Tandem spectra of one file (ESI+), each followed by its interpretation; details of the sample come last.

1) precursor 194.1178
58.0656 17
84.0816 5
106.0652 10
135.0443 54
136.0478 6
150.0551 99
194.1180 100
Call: The ion is C11H16NO2+. Confidence 0.97. RT = 1.8 min.
Peak assignments: 58.0656 C3H8N+; 84.0816 C5H10N+; 106.0652 C7H8N+ loss of C4H8O2; 135.0443 C8H7O2+ loss of C3H9N; 150.0551 C8H8NO2+ loss of C3H8; 194.1180 precursor

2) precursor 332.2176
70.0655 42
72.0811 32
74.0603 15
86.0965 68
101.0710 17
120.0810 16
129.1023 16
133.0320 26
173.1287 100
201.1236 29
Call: Ion C15H30N3O5+, likely [M+H]+ of C15H29N3O5; structure open. Confidence 0.96. RT = 1.9 min.
Peak assignments: 70.0655 C4H8N+; 72.0811 C4H10N+; 74.0603 C3H8NO+; 86.0965 C5H12N+; 101.0710 C4H9N2O+; 120.0810 C8H10N+; 129.1023 C6H13N2O+; 173.1287 C8H17N2O2+; 201.1236 C9H17N2O3+

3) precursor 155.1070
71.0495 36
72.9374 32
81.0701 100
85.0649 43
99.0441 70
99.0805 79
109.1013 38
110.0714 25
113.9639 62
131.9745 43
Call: The ion is C9H15O2+. Confidence 1.00. RT = 1.9 min.
Peak assignments: 71.0495 C4H7O+ loss of C5H8O; 81.0701 C6H9+ loss of C3H6O2; 85.0649 C5H9O+ loss of C4H6O; 99.0441 C5H7O2+ loss of C4H8; 99.0805 C6H11O+ loss of C3H4O; 109.1013 C8H13+ loss of CH2O2

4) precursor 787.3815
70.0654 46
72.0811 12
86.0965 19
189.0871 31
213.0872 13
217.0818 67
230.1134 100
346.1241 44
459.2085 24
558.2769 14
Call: Ion C33H55N8O14+, likely [M+H]+ of C33H54N8O14; structure open. Likely class: Carboxylic acids and derivatives. Confidence 0.93. RT = 2.0 min.
Ranked candidates for C33H54N8O14 [M+H]+: 0.11 CCC(C)C(NC(=O)C(CCC(=O)O)NC(=O)C(CCC(=O)O)NC(=O)C(N)CO)C(=O)NC(C(=O)N1CCCC1C(=O)NC(CC(N)=O)C(=O)O)C(C)C (in silico); 0.89 something else
Peak assignments: 70.0654 C4H8N+; 72.0811 C4H10N+; 86.0965 C5H12N+

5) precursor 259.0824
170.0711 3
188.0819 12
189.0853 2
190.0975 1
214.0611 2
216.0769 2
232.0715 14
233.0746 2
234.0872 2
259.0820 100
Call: Ion C12H11N4O3+, likely [M+H]+ of C12H10N4O3; structure open. Likely class: Pteridines and derivatives. Confidence 0.96. RT = 2.0 min.
Ranked candidates for C12H10N4O3 [M+H]+: 0.09 8-methoxy-7-methyl-1H-benzo[g]pteridine-2,4-dione, COc1cc2nc3[nH]c(=O)[nH]c(=O)c3nc2cc1C; 0.07 11-hydroxylumichrome, Cc1cc2nc3[nH]c(=O)[nH]c(=O)c3nc2cc1CO; 0.84 something else
Peak assignments: 170.0711 C10H8N3+ loss of C2H3NO3; 188.0819 C10H10N3O+ loss of C2HNO2; 214.0611 C11H8N3O2+ loss of CH3NO; 216.0769 C11H10N3O2+ loss of HNCO; 232.0715 C11H10N3O3+ loss of HCN; 259.0820 precursor

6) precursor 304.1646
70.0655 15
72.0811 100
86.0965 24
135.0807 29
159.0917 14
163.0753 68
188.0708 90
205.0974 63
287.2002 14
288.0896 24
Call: Tentative: Val-trp (C16H21N3O3, [M+H]+), CC(C)C(N)C(=O)NC(Cc1c[nH]c2ccccc12)C(=O)O, or a close isomer. (Organic acids and derivatives / Carboxylic acids and derivatives). RT = 2.1 min.
Peak assignments: 70.0655 C4H8N+; 72.0811 C4H10N+; 86.0965 C5H12N+; 135.0807 C9H11O+; 159.0917 C10H11N2+; 163.0753 C10H11O2+; 188.0708 C11H10NO2+; 205.0974 C11H13N2O2+ loss of C5H9NO

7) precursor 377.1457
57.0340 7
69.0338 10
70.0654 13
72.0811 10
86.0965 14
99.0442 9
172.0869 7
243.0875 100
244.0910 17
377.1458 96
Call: Level 3: C17H20N4O6 | [M+H]+ | Riboflavin or isomer | Cc1cc2nc3c(=O)[nH]c(=O)nc-3n(CC(O)C(O)C(O)CO)c2cc1C. Class: Organoheterocyclic compounds > Pteridines and derivatives. RT = 2.1 min.
Peak assignments: 57.0340 C3H5O+; 69.0338 C4H5O+; 99.0442 C5H7O2+; 172.0869 C10H10N3+; 377.1458 precursor

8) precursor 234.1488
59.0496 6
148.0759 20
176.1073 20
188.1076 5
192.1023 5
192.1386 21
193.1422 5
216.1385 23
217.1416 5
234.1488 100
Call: The ion is C14H20NO2+. Confidence 0.97. RT = 2.2 min.
Peak assignments: 59.0496 C3H7O+; 148.0759 C9H10NO+ loss of C5H10O; 176.1073 C11H14NO+ loss of C3H6O; 188.1076 C12H14NO+ loss of C2H6O; 192.1023 C11H14NO2+ loss of C3H6; 192.1386 C12H18NO+ loss of C2H2O; 216.1385 C14H18NO+ loss of H2O; 234.1488 precursor

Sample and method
Organism: Mus musculus
MS platform: Q Exactive
Preparation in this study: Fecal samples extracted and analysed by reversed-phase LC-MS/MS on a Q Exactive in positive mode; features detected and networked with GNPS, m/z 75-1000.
Sample: treatment: air (control); method: RPLC positive mode Q Exactive; time: age 10.5 weeks; medium: high-fat diet; health: healthy; material: feces; genotype: Ldlr knockout
Title: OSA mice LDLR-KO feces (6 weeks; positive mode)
